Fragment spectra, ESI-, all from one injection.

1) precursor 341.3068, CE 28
341.307 999 C21H41O3- (precursor)
295.301 226 C20H39O- (loss of CH2O2)
73.029 134 C3H5O2-
59.014 68 C2H3O2-
57.035 23 C3H5O-
75.008 23 C2H3O3-
87.009 21 C3H3O3-
296.306 15
101.025 13 C4H5O3-
300.979 10
323.298 10
279.270 9
323.261 8
311.296 7
Annotation?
Ion formula C21H41O3-; adduct and structure open. Class: Fatty Acyls. It comes off at 6.9 min.

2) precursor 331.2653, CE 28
331.265 999 C22H35O2- (precursor)
59.014 31 C2H3O2-
287.275 27 C21H35- (loss of CO2)
313.255 8 C22H33O- (loss of H2O)
87.009 6
233.228 6 C17H29- (loss of C5H6O2)
83.050 5 C5H7O-
Which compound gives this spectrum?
Ion formula C22H35O2-; adduct and structure open. It comes off at 6.9 min.

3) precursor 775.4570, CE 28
237.186 999 C15H25O2-
775.469 521
267.197 280 C16H27O3-
327.234 244 C22H31O2-
293.177 152 C17H25O4-
268.201 138
294.180 94
311.186 73 C17H27O5-
283.238 72
152.996 64 C3H6O5P-
238.189 60
78.959 60 O3P-
284.267 46
196.037 40
140.012 40
312.190 40
59.014 37
281.247 32
Which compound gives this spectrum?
phosphatidylglycerol (or its isomer BMP); PG 15:2_22:6; C43H69O10P; [M-H]-. It comes off at 6.9 min.

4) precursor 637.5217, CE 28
305.250 999 C20H33O2-
331.265 651 C22H35O2-
637.519 259 C42H69O4- (precursor)
78.959 235
357.090 99
59.014 87 C2H3O2-
306.253 56
255.233 47 C16H31O2-
96.970 43
332.268 43
What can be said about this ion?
Ion formula C42H69O4-; adduct and structure open. Class: Fatty Acyls. It comes off at 6.9 min.

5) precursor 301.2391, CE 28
255.233 999 C16H31O2- (loss of CH2O2)
256.236 35
What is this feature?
Ion formula C17H33O4-; adduct and structure open. It comes off at 7.0 min.

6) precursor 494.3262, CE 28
297.281 999 C19H37O2-
494.326 464 C24H49NO7P- (precursor)
196.038 102 C5H11NO5P-
298.284 68
78.959 34
Identity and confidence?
[M-H]- of LPE 19:0, C24H50NO7P (rule-based lipid annotation). It comes off at 6.8 min.

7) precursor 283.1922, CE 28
283.192 999 C16H27O4- (precursor)
239.202 445 C15H27O2- (loss of CO2)
265.182 77 C16H25O3- (loss of H2O)
239.166 60 C14H23O3- (loss of C2H4O)
83.050 49 C5H7O-
98.001 46 C4H2O3-•
57.035 40 C3H5O-
214.026 35
59.014 35 C2H3O2-
81.034 26 C5H5O-
127.040 21 C6H7O3-
221.192 21 C15H25O- (loss of CH2O3)
87.009 21 C3H3O3-
123.082 20 C8H11O-
99.045 19 C5H7O2-
97.066 18
153.093 17
239.129 17
239.230 16
239.093 14
73.029 13
Best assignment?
Likely formula C16H28O4 ([M-H]-, ion C16H27O4-). It comes off at 6.9 min.

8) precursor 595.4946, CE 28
595.497 999 C36H67O6- (precursor)
423.386 542 C27H51O3-
57.035 245 C3H5O-
479.412 162 C30H55O4-
113.061 158 C6H9O2-
59.014 119 C2H3O2-
463.416 113 C30H55O3-
61.988 88
112.986 68
577.488 59
73.029 51 C3H5O2-
424.390 46
451.419 41
87.009 39 C3H3O3-
97.066 36 C6H9O-
95.051 33 C6H7O-
537.454 31 C33H61O5- (loss of C3H6O)
495.445 31
300.966 29
71.050 28 C4H7O-
255.233 27 C16H31O2-
533.490 27
99.046 25 C5H7O2-
437.403 23
423.452 22
381.341 22
89.025 21
68.995 21
551.503 20
421.406 19
481.431 19
419.392 19
395.357 17
559.478 16
171.104 16
Identity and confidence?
Ion formula probably C36H67O6-. It comes off at 6.8 min.

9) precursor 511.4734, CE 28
255.233 999 C16H31O2-
256.238 51
423.385 42 C27H51O3- (loss of C5H12O)
Annotation?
Ion formula C32H63O4-; adduct and structure open. It comes off at 7.0 min.

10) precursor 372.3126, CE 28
87.009 999 C3H3O3-
59.014 722 C2H3O2-
108.046 617 C6H6NO-
340.165 401
57.035 397 C3H5O-
97.066 312 C6H9O-
300.959 244
113.061 187 C6H9O2-
143.072 149 C7H11O3-
127.039 144 C6H7O3-
360.699 141
185.141 130
254.108 128
99.046 127 C5H7O2-
Which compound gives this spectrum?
Ion formula C21H42NO4-; adduct and structure open. It comes off at 6.9 min.

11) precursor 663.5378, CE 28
331.265 999 C22H35O2-
332.268 81
What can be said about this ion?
Ion formula C44H71O4-; adduct and structure open. Class: Fatty Acyls. It comes off at 6.9 min.

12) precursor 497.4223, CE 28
479.411 999 C30H55O4- (loss of H2O)
497.421 655 C30H57O5- (precursor)
463.417 635
437.403 195
423.386 140 C27H51O3- (loss of C3H6O2)
480.416 115
461.402 113 C30H53O3- (loss of 2 H2O)
59.014 113 C2H3O2-
381.338 92 C24H45O3-
73.029 77 C3H5O2-
451.418 76 C29H55O3- (loss of CH2O2)
464.420 74
419.391 72 C28H51O2- (loss of C2H6O3)
407.393 64
57.035 49 C3H5O-
255.233 48 C16H31O2-
363.363 33
409.368 31
Identity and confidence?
Ion formula C30H57O5-; adduct and structure open. It comes off at 6.9 min.

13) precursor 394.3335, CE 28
394.333 999 C24H44NO3- (precursor)
130.088 905 C6H12NO2-
350.344 62 C23H44NO- (loss of CO2)
255.234 27
What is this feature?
Likely formula C24H45NO3 ([M-H]-, ion C24H44NO3-). Class: Carboxylic acids and derivatives. It comes off at 6.9 min.

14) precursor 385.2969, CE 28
283.265 999 C18H35O2-
385.294 159 C22H41O5- (precursor)
284.268 57
59.014 41 C2H3O2-
87.009 40
Best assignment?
Ion formula C22H41O5-; adduct and structure open. Class: Fatty Acyls. It comes off at 6.9 min.

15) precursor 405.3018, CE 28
255.233 999 C16H31O2-
149.061 385 C9H9O2-
405.302 257 C25H41O4- (precursor)
345.281 250 C23H37O2- (loss of C2H4O2)
125.061 216 C7H9O2-
151.040 102 C8H7O3-
387.291 92 C25H39O3- (loss of H2O)
59.014 82 C2H3O2-
167.072 65 C9H11O3-
107.051 60 C7H7O-
256.237 58
109.030 43 C6H5O2-
57.035 36
347.259 32
253.253 31
375.291 31
Best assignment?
Ion formula C25H41O4-; adduct and structure open. It comes off at 7.0 min.

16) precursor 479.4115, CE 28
479.412 999 C30H55O4- (precursor)
283.265 240 C18H35O2-
435.426 52
461.403 49
437.402 44 C28H53O3- (loss of C2H2O)
419.354 39 C27H47O3- (loss of C3H8O)
433.406 35 C29H53O2- (loss of CH2O2)
137.061 30 C8H9O2-
196.038 26
57.035 26 C3H5O-
59.014 24 C2H3O2-
417.414 22
151.077 22 C9H11O2-
73.029 22 C3H5O2-
407.396 20
341.308 20 C21H41O3-
391.398 20
423.388 19
451.413 15
255.233 15 C16H31O2-
363.365 12 C25H47O-
96.960 12
98.956 10
419.401 10
78.959 9
349.349 9
87.009 8
119.850 8
193.088 7
97.066 7
What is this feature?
Ion formula C30H55O4-; adduct and structure open. It comes off at 6.9 min.

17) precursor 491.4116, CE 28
491.412 999 C31H55O4- (precursor)
447.422 421 C30H55O2- (loss of CO2)
297.280 47 C19H37O2-
448.428 45
283.265 43 C18H35O2-
61.988 26
78.959 23
473.400 23 C31H53O3- (loss of H2O)
140.012 21
57.035 20 C3H5O-
325.276 19 C20H37O3-
255.233 17 C16H31O2-
59.014 16
429.409 13
87.009 13
Identity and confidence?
Ion formula C31H55O4-; adduct and structure open. It comes off at 6.8 min.

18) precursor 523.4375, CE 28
59.014 999 C2H3O2-
505.427 641 C32H57O4- (loss of H2O)
87.009 421 C3H3O3-
461.438 417 C31H57O2- (loss of CH2O3)
479.450 330 C31H59O3- (loss of CO2)
437.400 284 C28H53O3- (loss of C4H6O2)
477.431 272 C31H57O3- (loss of CH2O2)
487.417 227 C32H55O3- (loss of 2 H2O)
465.392 170
57.035 164 C3H5O-
463.415 125 C30H55O3- (loss of C2H4O2)
506.431 75
393.375 57 C26H49O2-
521.457 55
130.858 53
462.443 50
97.066 49 C6H9O-
255.234 49 C16H31O2-
73.029 47 C3H5O2-
449.403 45 C29H53O3- (loss of C3H6O2)
130.867 43
431.660 43
216.958 40
95.051 39
113.061 39
495.441 39
85.030 38
423.386 38
71.013 36
438.402 35
480.445 35
216.938 35
97.853 33
443.425 32
444.997 31
467.790 31
Identity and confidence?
Ion formula C32H59O5-; adduct and structure open. It comes off at 6.9 min.

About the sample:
Sample origin: Mus musculus
Acquired on: Thermo Q Exactive HF hybrid Orbitrap
Study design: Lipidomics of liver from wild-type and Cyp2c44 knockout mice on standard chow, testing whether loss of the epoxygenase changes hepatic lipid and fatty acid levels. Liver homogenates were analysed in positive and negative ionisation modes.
Medium: standard chow diet
Material: liver
Title: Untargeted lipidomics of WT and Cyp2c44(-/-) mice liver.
